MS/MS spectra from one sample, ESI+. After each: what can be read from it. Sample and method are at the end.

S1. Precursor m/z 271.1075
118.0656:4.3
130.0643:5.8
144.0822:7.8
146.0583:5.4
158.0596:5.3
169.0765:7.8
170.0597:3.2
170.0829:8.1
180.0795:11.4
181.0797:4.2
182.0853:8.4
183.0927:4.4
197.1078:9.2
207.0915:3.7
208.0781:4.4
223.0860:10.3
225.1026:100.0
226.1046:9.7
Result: Ion C15H15N2O3+, likely [M+H]+ of C15H14N2O3; structure open. Class: Indoles and derivatives. RT 264 s.
Peaks:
- 118.0656 C8H8N+
- 130.0643 C9H8N+
- 158.0596 C10H8NO+
- 169.0765 C11H9N2+
- 183.0927 C12H11N2+
- 197.1078 C13H13N2+
- 223.0860 C14H11N2O+
- 225.1026 C14H13N2O+
Structure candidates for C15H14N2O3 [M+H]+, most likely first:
- Cuscutamine, O=C(O)C1Cc2c([nH]c3ccccc23)C2CCC(=O)N12: 33%
- O=C(O)C1c2[nH]c3ccccc3c2C2CCCN1C2=O: 6%
- other: 61%

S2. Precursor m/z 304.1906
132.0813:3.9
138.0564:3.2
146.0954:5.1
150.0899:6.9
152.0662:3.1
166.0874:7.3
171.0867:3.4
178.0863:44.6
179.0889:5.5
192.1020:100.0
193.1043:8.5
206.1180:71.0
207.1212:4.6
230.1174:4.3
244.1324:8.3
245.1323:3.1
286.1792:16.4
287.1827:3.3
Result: The ion is C18H26NO3+. RT 266 s.
Peaks:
- 166.0874 C9H12NO2+
- 178.0863 C10H12NO2+
- 192.1020 C11H14NO2+
- 206.1180 C12H16NO2+
- 230.1174 C14H16NO2+

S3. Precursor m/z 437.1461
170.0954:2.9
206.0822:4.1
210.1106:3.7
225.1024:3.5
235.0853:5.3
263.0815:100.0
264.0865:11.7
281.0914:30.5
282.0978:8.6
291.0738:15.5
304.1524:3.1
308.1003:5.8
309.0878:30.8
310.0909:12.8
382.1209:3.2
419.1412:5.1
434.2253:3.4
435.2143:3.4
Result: Ion C22H21N4O6+, likely [M+H]+ of C22H20N4O6; structure open. RT 271 s.
Peaks:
- 206.0822 C11H12NO3+
- 263.0815 C16H11N2O2+
- 282.0978 C13H16NO6+
- 309.0878 C17H13N2O4+
Structure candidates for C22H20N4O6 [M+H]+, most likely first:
- NC(=O)CCC(NC(=O)c1cc2c([nH]c3ccccc32)c(-c2ccc(CO)o2)n1)C(=O)O (in silico): 22%
- other: 78%

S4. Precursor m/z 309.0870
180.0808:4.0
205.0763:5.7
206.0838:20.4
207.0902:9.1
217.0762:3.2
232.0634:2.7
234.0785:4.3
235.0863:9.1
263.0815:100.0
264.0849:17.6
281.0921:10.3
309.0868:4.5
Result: The ion is C17H13N2O4+. Class: Harmala alkaloids. RT 274 s.
Peaks:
- 180.0808 C13H10N+
- 205.0763 C14H9N2+
- 206.0838 C14H10N2+•
- 235.0863 C15H11N2O+
- 263.0815 C16H11N2O2+
- 281.0921 C16H13N2O3+
- 309.0868 C17H13N2O4+ precursor

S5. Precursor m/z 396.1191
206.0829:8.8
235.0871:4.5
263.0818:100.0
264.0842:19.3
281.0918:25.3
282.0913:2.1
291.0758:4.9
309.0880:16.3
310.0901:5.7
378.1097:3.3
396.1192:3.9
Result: Ion C20H18N3O6+, likely [M+H]+ of C20H17N3O6; structure open. RT 278 s.
Peaks:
- 235.0871 C15H11N2O+
- 263.0818 C16H11N2O2+
- 281.0918 C16H13N2O3+
- 309.0880 C17H13N2O4+
- 396.1192 C20H18N3O6+ precursor
Structure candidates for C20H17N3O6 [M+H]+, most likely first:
- O=C(NC(CO)C(=O)O)c1cc2c([nH]c3ccccc32)c(-c2ccc(CO)o2)n1 (in silico): 20%
- other: 80%

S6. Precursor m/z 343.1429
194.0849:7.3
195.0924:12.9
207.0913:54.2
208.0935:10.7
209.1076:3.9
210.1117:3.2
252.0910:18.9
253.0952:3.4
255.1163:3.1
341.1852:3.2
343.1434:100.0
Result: No annotation. RT 283 s.

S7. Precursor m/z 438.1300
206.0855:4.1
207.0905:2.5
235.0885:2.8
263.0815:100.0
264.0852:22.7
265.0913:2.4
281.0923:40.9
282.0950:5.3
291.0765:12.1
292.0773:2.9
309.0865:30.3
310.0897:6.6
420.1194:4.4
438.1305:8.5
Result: Ion C22H20N3O7+, likely [M+H]+ of C22H19N3O7; structure open. Class: Carboxylic acids and derivatives. RT 284 s.
Peaks:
- 263.0815 C16H11N2O2+
- 281.0923 C16H13N2O3+
- 291.0765 C17H11N2O3+
- 309.0865 C17H13N2O4+
- 420.1194 C22H18N3O6+
- 438.1305 C22H20N3O7+ precursor
Structure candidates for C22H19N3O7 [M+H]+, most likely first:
- O=C(O)CCC(NC(=O)c1cc2c([nH]c3ccccc32)c(-c2ccc(CO)o2)n1)C(=O)O (in silico): 21%
- other: 79%

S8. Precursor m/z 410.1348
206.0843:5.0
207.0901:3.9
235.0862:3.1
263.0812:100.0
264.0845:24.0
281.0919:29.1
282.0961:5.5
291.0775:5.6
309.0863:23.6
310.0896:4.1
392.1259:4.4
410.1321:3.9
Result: Ion C21H20N3O6+, likely [M+H]+ of C21H19N3O6; structure open. RT 289 s.
Peaks:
- 263.0812 C16H11N2O2+
- 281.0919 C16H13N2O3+
- 291.0775 C17H11N2O3+
- 410.1321 C21H20N3O6+ precursor
Structure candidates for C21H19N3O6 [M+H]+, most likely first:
- CC(O)C(NC(=O)c1cc2c([nH]c3ccccc32)c(-c2ccc(CO)o2)n1)C(=O)O (in silico): 16%
- other: 84%

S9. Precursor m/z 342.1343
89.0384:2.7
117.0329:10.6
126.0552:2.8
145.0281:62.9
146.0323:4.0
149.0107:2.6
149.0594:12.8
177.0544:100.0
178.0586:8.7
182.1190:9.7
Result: The ion is C19H20NO5+. RT 289 s.
Peaks:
- 117.0329 C8H5O+
- 145.0281 C9H5O2+
- 149.0594 C9H9O2+
- 177.0544 C10H9O3+

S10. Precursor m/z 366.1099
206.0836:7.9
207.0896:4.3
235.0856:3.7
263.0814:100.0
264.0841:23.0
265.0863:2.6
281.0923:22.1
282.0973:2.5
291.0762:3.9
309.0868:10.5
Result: Ion C19H16N3O5+, likely [M+H]+ of C19H15N3O5; structure open. RT 290 s.
Peaks:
- 263.0814 C16H11N2O2+
- 281.0923 C16H13N2O3+
- 309.0868 C17H13N2O4+
Structure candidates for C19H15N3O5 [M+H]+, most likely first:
- O=C(O)CNC(=O)c1cc2c([nH]c3ccccc32)c(-c2ccc(CO)o2)n1 (in silico): 18%
- other: 82%

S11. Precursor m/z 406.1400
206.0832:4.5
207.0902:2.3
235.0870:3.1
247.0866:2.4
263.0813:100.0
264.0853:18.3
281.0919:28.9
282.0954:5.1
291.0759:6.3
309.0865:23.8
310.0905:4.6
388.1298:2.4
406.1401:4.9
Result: Ion C22H20N3O5+, likely [M+H]+ of C22H19N3O5; structure open. RT 297 s.
Peaks:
- 263.0813 C16H11N2O2+
- 281.0919 C16H13N2O3+
- 291.0759 C17H11N2O3+
- 309.0865 C17H13N2O4+
- 406.1401 C22H20N3O5+ precursor
Structure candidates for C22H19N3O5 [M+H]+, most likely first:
- O=C(O)C1CCCN1C(=O)c1cc2c([nH]c3ccccc32)c(-c2ccc(CO)o2)n1 (in silico): 21%
- other: 79%

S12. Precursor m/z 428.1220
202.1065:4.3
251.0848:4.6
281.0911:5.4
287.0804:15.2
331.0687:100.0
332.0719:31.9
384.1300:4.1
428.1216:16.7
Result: Ion C22H19N3NaO5+, likely [M+Na]+ of C22H19N3O5; structure open. Another ion of the same compound would help confirm this. RT 298 s.
Peaks:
- 287.0804 C16H12N2NaO2+
- 331.0687 C17H12N2NaO4+
- 428.1216 C22H19N3NaO5+ precursor

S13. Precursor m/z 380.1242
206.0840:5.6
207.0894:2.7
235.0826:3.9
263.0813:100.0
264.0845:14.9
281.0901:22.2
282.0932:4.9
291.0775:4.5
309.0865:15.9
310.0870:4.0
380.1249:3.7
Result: Ion C20H18N3O5+, likely [M+H]+ of C20H17N3O5; structure open. RT 306 s.
Peaks:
- 263.0813 C16H11N2O2+
- 291.0775 C17H11N2O3+
- 309.0865 C17H13N2O4+
- 380.1249 C20H18N3O5+ precursor
Structure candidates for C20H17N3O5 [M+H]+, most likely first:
- CC(NC(=O)c1cc2c([nH]c3ccccc32)c(-c2ccc(CO)o2)n1)C(=O)O (in silico): 20%
- other: 80%

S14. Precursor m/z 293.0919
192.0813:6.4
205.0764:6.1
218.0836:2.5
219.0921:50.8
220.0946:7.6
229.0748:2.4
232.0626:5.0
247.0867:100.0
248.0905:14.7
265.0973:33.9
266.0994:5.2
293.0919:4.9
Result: Ion C17H13N2O3+, likely [M+H]+ of C17H12N2O3; structure open. RT 319 s.
Peaks:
- 192.0813 C14H10N+
- 205.0764 C14H9N2+
- 219.0921 C15H11N2+
- 247.0867 C16H11N2O+
- 265.0973 C16H13N2O2+
- 293.0919 C17H13N2O3+ precursor
Structure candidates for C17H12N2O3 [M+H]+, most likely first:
- Cc1ccc(-c2nc(C(=O)O)cc3c2[nH]c2ccccc23)o1 (in silico): 17%
- O=C(O)Cc1c2ccccc2n2c1[nH]c(=O)c1ccccc12: 6%
- other: 77%

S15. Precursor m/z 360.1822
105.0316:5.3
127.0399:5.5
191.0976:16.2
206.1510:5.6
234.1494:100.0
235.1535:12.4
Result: No annotation. RT 327 s.

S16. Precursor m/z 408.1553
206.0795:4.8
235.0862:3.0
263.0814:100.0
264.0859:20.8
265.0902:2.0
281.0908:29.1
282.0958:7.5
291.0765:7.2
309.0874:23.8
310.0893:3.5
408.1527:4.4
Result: Ion C22H22N3O5+, likely [M+H]+ of C22H21N3O5; structure open. RT 337 s.
Peaks:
- 263.0814 C16H11N2O2+
- 291.0765 C17H11N2O3+
- 309.0874 C17H13N2O4+
- 408.1527 C22H22N3O5+ precursor
Structure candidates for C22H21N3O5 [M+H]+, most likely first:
- CC(C)C(NC(=O)c1cc2c([nH]c3ccccc32)c(-c2ccc(CO)o2)n1)C(=O)O (in silico): 23%
- other: 77%

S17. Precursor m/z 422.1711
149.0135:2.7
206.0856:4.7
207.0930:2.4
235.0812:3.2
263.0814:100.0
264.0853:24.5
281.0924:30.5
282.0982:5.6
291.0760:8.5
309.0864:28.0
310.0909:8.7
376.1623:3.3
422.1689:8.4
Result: Ion C23H24N3O5+, likely [M+H]+ of C23H23N3O5; structure open. Class: Harmala alkaloids. RT 354 s.
Peaks:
- 263.0814 C16H11N2O2+
- 281.0924 C16H13N2O3+
- 291.0760 C17H11N2O3+
- 309.0864 C17H13N2O4+
- 422.1689 C23H24N3O5+ precursor
Structure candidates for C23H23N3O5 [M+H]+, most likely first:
- CC(C)CC(NC(=O)c1cc2c([nH]c3ccccc32)c(-c2ccc(CO)o2)n1)C(=O)O (in silico): 11%
- CCC(C)C(NC(=O)c1cc2c([nH]c3ccccc32)c(-c2ccc(CO)o2)n1)C(=O)O (in silico): 8%
- other: 81%

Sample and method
Source given for the study: food metagenome
Mass spectrometer: maXis
Material: food and beverage
Method: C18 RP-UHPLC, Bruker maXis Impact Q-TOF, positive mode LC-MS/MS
Extract: ethanol
Study: Global Foodomics dataset 3500
Repository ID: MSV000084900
